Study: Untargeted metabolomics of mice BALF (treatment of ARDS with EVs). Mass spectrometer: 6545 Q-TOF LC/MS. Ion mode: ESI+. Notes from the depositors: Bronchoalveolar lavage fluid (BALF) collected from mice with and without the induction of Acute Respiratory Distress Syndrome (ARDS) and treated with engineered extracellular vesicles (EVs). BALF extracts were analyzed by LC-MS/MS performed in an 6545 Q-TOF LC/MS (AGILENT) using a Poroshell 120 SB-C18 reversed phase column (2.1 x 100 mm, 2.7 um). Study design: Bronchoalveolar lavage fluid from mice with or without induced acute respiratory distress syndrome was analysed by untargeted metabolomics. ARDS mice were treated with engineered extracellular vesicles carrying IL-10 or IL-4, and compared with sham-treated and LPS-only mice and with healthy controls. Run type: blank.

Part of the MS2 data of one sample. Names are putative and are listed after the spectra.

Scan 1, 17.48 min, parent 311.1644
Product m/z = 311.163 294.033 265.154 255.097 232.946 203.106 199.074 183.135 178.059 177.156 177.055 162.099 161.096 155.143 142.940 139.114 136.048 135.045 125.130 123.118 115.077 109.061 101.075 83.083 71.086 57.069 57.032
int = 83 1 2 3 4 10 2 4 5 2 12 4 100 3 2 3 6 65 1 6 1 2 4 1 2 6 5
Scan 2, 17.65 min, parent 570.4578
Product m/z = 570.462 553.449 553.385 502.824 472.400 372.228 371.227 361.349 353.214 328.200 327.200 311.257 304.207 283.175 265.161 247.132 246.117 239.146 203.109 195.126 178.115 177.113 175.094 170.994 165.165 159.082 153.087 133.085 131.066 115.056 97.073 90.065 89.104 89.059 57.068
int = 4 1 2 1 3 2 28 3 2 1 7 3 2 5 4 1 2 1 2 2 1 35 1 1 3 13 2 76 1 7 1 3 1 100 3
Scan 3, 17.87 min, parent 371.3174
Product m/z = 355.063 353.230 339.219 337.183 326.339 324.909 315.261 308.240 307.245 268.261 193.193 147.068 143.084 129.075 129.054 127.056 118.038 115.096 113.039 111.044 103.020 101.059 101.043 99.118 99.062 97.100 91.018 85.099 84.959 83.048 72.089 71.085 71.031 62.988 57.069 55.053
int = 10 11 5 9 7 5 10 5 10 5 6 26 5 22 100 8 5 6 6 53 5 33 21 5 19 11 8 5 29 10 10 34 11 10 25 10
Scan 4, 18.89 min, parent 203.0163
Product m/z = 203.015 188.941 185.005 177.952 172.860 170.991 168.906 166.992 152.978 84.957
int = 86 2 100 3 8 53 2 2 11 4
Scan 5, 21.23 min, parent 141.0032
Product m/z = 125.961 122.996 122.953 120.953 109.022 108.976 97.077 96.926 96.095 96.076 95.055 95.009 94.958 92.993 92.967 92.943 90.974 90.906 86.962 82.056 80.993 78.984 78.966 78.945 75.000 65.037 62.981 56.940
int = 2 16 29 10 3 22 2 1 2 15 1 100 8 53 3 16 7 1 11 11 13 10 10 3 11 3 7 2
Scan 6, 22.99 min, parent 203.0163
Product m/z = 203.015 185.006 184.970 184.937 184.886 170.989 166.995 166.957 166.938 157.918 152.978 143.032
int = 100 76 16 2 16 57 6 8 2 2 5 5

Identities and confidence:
1 (311.1644): [M+H]+, C20H22O3, COc1ccc(C(=O)CC(=O)c2ccc(C(C)(C)C)cc2)cc1, Avobenzone [level 2]. Class: Phenylpropanoids and polyketides > Linear 1,3-diarylpropanoids.
Annotated peaks: 135.045 = C8H7O2+ methylenedioxybenzyl or methoxybenzoyl; 161.096 = C11H13O+ (*C(=O)c1ccc(C(C)(C)C)cc1); 177.055 = C10H9O3+ (*C(=O)CC(=O)c1ccc(OC)cc1); 203.106 = C13H15O2+ (*C(=O)CC(=O)c1ccc(C(C)(C)C)cc1); 311.163 = C20H23O3+ (precursor)
2 (570.4578): Ion C29H64NO9+, likely [M+NH4]+ of C29H60O9; structure open. Class: Organooxygen compounds.
Candidates for C29H60O9 [M+NH4]+, with the chance of each: CCCCCCCCCCCC(C)OCCOCCOCCOCCOCCOCCOCCOCCO 0.26; CCCCCCCCCCCCCOCCOCCOCCOCCOCCOCCOCCOCCO 0.14; CCCCCCCCCCC(CC)OCCOCCOCCOCCOCCOCCOCCOCCO (in silico) 0.04; CCCCCCC(CCCCCC)OCCOCCOCCOCCOCCOCCOCCOCCO (in silico) 0.03; not listed 0.53
Annotated peaks: 89.059 = C4H9O2+; 133.085 = C6H13O3+; 177.113 = C8H17O4+; 283.175 = C12H27O7+; 327.200 = C14H31O8+; 371.227 = C16H35O9+; 570.462 = C29H64NO9+ (precursor)
3 (371.3174): The ion is C22H43O4+.
Annotated peaks: 55.053 = C4H7+; 57.069 = C4H9+; 71.085 = C5H11+; 97.100 = C7H13+; 101.059 = C5H9O2+; 111.044 = C6H7O2+; 129.054 = C6H9O3+
4 (203.0163): Ion C5H8NaO7+, likely [M+Na]+ of C5H8O7; structure open.
Candidates for C5H8O7 [M+Na]+, with the chance of each: COC(O)(C(=O)O)C(O)C(=O)O (in silico) 0.13; COC(=O)C(O)C(O)(O)C(=O)O (in silico) 0.06; not listed 0.81
Annotated peaks: 170.991 = C4H4NaO6+; 185.005 = C5H6NaO6+; 203.015 = C5H8NaO7+ (precursor)
5 (141.0032): Unknown.
6 (203.0163): Ion C5H8NaO7+, likely [M+Na]+ of C5H8O7; structure open.
Candidates for C5H8O7 [M+Na]+, with the chance of each: COC(O)(C(=O)O)C(O)C(=O)O (in silico) 0.13; COC(=O)C(O)C(O)(O)C(=O)O (in silico) 0.06; not listed 0.81
Annotated peaks: 170.989 = C4H4NaO6+; 185.006 = C5H6NaO6+; 203.015 = C5H8NaO7+ (precursor)
